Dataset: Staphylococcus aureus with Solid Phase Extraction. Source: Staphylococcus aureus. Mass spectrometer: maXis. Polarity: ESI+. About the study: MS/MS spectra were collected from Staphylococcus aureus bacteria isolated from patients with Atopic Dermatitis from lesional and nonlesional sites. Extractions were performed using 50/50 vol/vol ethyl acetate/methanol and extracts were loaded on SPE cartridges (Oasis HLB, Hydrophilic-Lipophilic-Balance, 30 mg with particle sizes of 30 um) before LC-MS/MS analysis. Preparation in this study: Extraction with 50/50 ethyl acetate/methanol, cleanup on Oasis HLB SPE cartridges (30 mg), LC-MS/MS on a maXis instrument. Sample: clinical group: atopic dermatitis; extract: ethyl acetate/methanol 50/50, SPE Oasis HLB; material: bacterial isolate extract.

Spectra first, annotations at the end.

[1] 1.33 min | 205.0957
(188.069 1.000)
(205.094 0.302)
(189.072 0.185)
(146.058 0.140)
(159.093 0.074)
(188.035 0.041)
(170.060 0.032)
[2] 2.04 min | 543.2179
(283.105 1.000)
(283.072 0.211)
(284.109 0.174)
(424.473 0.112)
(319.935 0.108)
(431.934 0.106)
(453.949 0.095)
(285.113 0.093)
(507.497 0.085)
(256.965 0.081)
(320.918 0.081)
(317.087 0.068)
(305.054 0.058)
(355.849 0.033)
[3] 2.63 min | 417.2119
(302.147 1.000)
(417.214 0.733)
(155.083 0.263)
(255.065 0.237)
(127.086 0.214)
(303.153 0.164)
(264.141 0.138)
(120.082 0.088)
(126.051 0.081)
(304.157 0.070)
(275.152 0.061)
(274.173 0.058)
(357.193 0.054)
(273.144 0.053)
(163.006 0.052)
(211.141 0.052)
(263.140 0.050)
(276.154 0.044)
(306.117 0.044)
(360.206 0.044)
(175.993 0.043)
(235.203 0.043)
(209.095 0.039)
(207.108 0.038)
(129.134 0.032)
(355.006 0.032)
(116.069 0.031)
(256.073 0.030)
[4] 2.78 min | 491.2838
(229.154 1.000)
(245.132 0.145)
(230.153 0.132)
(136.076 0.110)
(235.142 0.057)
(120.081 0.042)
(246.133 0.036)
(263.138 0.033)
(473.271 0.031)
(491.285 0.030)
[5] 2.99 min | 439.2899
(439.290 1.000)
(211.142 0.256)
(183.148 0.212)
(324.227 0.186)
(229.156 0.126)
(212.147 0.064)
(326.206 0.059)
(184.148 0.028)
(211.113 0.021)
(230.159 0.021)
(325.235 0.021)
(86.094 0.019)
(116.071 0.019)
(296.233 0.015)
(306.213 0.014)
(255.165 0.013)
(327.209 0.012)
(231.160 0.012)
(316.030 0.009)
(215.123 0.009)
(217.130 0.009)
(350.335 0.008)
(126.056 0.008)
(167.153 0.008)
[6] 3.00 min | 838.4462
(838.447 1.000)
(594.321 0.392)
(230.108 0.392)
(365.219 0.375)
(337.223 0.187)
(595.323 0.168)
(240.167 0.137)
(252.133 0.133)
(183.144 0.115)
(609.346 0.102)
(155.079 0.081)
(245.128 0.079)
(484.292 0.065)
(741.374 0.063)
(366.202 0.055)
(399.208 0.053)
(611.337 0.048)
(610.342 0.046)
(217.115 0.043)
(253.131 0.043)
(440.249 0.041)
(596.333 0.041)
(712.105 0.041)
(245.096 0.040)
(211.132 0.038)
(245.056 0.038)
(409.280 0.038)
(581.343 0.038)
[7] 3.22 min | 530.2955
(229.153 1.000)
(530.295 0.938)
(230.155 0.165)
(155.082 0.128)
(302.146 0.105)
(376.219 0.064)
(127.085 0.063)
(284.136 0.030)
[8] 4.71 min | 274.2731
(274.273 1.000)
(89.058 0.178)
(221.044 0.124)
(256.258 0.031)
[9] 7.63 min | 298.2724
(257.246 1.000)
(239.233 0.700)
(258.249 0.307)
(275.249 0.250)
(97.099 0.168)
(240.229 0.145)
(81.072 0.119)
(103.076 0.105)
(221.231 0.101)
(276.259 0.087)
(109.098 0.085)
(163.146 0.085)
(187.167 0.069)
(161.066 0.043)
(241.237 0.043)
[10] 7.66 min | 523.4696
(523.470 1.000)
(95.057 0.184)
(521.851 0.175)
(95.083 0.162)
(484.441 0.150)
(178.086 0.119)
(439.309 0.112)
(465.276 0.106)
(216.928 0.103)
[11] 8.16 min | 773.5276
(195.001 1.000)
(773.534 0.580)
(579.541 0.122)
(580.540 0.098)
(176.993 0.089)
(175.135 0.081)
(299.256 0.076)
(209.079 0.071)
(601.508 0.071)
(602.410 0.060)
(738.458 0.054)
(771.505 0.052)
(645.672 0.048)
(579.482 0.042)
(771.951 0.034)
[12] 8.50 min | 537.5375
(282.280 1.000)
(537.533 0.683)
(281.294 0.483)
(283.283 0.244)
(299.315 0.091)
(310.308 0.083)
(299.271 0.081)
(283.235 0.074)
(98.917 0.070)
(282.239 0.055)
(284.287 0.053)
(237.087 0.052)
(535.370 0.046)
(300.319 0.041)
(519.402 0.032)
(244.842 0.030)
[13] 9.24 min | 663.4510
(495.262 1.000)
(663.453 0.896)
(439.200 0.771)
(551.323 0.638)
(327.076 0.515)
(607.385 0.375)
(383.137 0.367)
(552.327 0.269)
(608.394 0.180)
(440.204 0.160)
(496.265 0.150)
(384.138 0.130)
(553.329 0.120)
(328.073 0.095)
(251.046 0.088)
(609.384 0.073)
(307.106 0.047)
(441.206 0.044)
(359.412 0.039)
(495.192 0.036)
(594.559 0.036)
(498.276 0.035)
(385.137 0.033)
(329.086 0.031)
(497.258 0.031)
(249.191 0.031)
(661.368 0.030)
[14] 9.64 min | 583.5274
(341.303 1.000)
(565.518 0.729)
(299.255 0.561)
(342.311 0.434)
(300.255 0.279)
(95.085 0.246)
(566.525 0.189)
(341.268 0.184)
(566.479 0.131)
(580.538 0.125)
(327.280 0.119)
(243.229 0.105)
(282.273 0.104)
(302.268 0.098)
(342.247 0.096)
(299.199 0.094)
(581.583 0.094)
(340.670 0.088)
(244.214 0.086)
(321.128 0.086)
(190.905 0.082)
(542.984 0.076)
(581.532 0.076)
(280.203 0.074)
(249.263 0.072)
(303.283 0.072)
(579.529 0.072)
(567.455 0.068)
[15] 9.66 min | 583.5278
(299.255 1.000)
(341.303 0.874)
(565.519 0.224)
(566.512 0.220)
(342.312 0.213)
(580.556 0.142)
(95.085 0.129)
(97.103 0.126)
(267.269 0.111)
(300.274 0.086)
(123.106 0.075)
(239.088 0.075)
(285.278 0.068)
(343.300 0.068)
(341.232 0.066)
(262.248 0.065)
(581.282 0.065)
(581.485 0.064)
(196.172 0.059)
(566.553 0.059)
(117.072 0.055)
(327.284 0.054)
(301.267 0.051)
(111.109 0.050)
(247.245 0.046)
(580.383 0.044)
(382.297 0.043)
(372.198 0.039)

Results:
1 (205.0957): The ion is C11H13N2O2+. Likely class: Indoles and derivatives.
Assigned peaks: 205.094: C11H13N2O2+ (precursor) | 188.069: C11H10NO2+ (loss of NH3) | 159.093: C10H11N2+ (loss of CH2O2) | 146.058: C9H8NO+ (loss of C2H5NO)
2 (543.2179): The ion is C28H32N4NaO6+. (p = 0.98)
3 (417.2119): C21H29N4O5+; most likely C21H28N4O5 as [M+H]+. No structure assigned. Likely class: Polypeptides.
Structure candidates for C21H28N4O5 [M+H]+, most likely first: 16% NCC(=O)N1CCCC1C(=O)NC(Cc1ccccc1)C(=O)N1CCCC1C(=O)O (in silico) | 84% something else
Assigned peaks: 417.214: C21H29N4O5+ (precursor) | 357.193: C19H25N4O3+ (loss of C2H4O2) | 302.147: C16H20N3O3+ | 276.154: C11H22N3O5+ | 274.173: C12H24N3O4+ | 273.144: C12H21N2O5+ | 255.065: C15H11O4+ | 155.083: C7H11N2O2+ | 127.086: C6H11N2O+ | 120.082: C8H10N+
4 (491.2838): C25H39N4O6+; most likely C25H38N4O6 as [M+H]+. No structure assigned. Likely class: Carboxylic acids and derivatives.
Structure candidates for C25H38N4O6 [M+H]+, most likely first: 36% tyrosyl-l-valyl-l-prolyl-l-leucine, CC(C)CC(NC(=O)C1CCCN1C(=O)C(NC(=O)C(N)Cc1ccc(O)cc1)C(C)C)C(=O)O | 10% CCC(C)C(NC(=O)C1CCCN1C(=O)C(NC(=O)C(N)Cc1ccc(O)cc1)C(C)C)C(=O)O (in silico) | 54% something else
Assigned peaks: 491.285: C25H39N4O6+ (precursor) | 245.132: C19H17+ | 235.142: C13H19N2O2+ | 230.153: C15H20NO+ | 229.154: C11H21N2O3+ | 136.076: C8H10NO+ | 120.081: C8H10N+
5 (439.2899): C22H39N4O5+; most likely C22H38N4O5 as [M+H]+. No structure assigned. (p = 0.95).
Structure candidates for C22H38N4O5 [M+H]+, most likely first: 7% CC(C)CC(N)C(=O)N1CCCC1C(=O)NC(CC(C)C)C(=O)N1CCCC1C(=O)O (in silico) | 4% CCC(C)C(N)C(=O)N1CCCC1C(=O)NC(CC(C)C)C(=O)N1CCCC1C(=O)O (in silico) | 3% CCC(C)C(NC(=O)C1CCCN1C(=O)C(N)CC(C)C)C(=O)N1CCCC1C(=O)O (in silico) | 86% something else
Assigned peaks: 439.290: C22H39N4O5+ (precursor) | 324.227: C17H30N3O3+ | 255.165: C8H23N4O5+ | 211.142: C11H19N2O2+ | 211.113: C15H15O+ | 183.148: C10H19N2O+ | 116.071: C5H10NO2+
6 (838.4462): C41H60N9O10+; most likely C41H59N9O10 as [M+H]+. No structure assigned. (p = 0.94).
Structure candidates for C41H59N9O10 [M+H]+, most likely first: 52% CCC(C)C(NC(=O)C1CCCN1C(=O)CNC(=O)C1CCCN1C(=O)C(Cc1ccccc1)NC(=O)C1CCCN1)C(=O)N1CCCC1C(=O)NC(CC(N)=O)C(=O)O | 5% CC(C)CC(NC(=O)C1CCCN1C(=O)CNC(=O)C1CCCN1C(=O)C(Cc1ccccc1)NC(=O)C1CCCN1)C(=O)N1CCCC1C(=O)NC(CC(N)=O)C(=O)O (in silico) | 43% something else
Assigned peaks: 838.447: C41H60N9O10+ (precursor) | 211.132: C12H19O3+
7 (530.2955): C27H40N5O6+; most likely C27H39N5O6 as [M+H]+. No structure assigned. Likely class: Polypeptides.
Structure candidates for C27H39N5O6 [M+H]+, most likely first: 45% CCC(C)C(NC(=O)C1CCCN1C(=O)C(Cc1ccccc1)NC(=O)C1CCCN1C(=O)CN)C(=O)O | 14% CC(C)CC(NC(=O)C1CCCN1C(=O)C(Cc1ccccc1)NC(=O)C1CCCN1C(=O)CN)C(=O)O | 41% something else
Assigned peaks: 530.295: C27H40N5O6+ (precursor) | 229.153: C11H21N2O3+ | 155.082: C7H11N2O2+ | 127.085: C6H11N2O+
8 (274.2731): The ion is C16H36NO2+. (p = 0.92)
9 (298.2724): The ion is C18H36NO2+. (p = 0.95).
Assigned peaks: 257.246: C16H33O2+ (loss of C2H3N) | 240.229: C15H30NO+ (loss of C3H6O) | 239.233: C16H31O+ (loss of C2H5NO) | 187.167: C11H23O2+ | 163.146: C12H19+ | 103.076: C5H11O2+
10 (523.4696): No confident match or formula.
11 (773.5276): C40H79NaO10P+; most likely C40H79O10P as [M+Na]+. No structure assigned. Likely class: Glycerophospholipids.
Assigned peaks: 773.534: C40H79NaO10P+ (precursor) | 299.256: C18H35O3+ | 195.001: C3H9NaO6P+
12 (537.5375): C34H69N2O2+; most likely C34H68N2O2 as [M+H]+. No structure assigned. (p = 0.95).
Structure candidates for C34H68N2O2 [M+H]+, most likely first: 50% N-[2-(hexadecanoylamino)ethyl]hexadecanamide, CCCCCCCCCCCCCCCC(=O)NCCNC(=O)CCCCCCCCCCCCCCC | 50% something else
Assigned peaks: 537.533: C34H69N2O2+ (precursor) | 310.308: C20H40NO+ | 299.271: C17H35N2O2+ | 283.235: C16H31N2O2+ | 282.280: C18H36NO+ | 282.239: C17H32NO2+ | 281.294: C18H37N2+
13 (663.4510): The ion is C42H64O4P+. Likely class: Organic phosphoric acids and derivatives. (p = 0.95).
Assigned peaks: 663.453: C42H64O4P+ (precursor) | 607.385: C38H56O4P+ (loss of C4H8) | 551.323: C34H48O4P+ | 495.262: C30H40O4P+ | 439.200: C26H32O4P+ | 383.137: C22H24O4P+ | 307.106: C16H20O4P+
14 (583.5274): Best ion formula, uncertain: C36H71O5+.
Assigned peaks: 565.518: C36H69O4+ (loss of H2O) | 341.303: C21H41O3+ | 341.268: C20H37O4+ | 299.255: C18H35O3+ | 243.229: C15H31O2+ | 95.085: C7H11+
15 (583.5278): Best ion formula, uncertain: C36H71O5+.
Assigned peaks: 565.519: C36H69O4+ (loss of H2O) | 341.303: C21H41O3+ | 299.255: C18H35O3+ | 285.278: C18H37O2+ | 267.269: C18H35O+ | 95.085: C7H11+
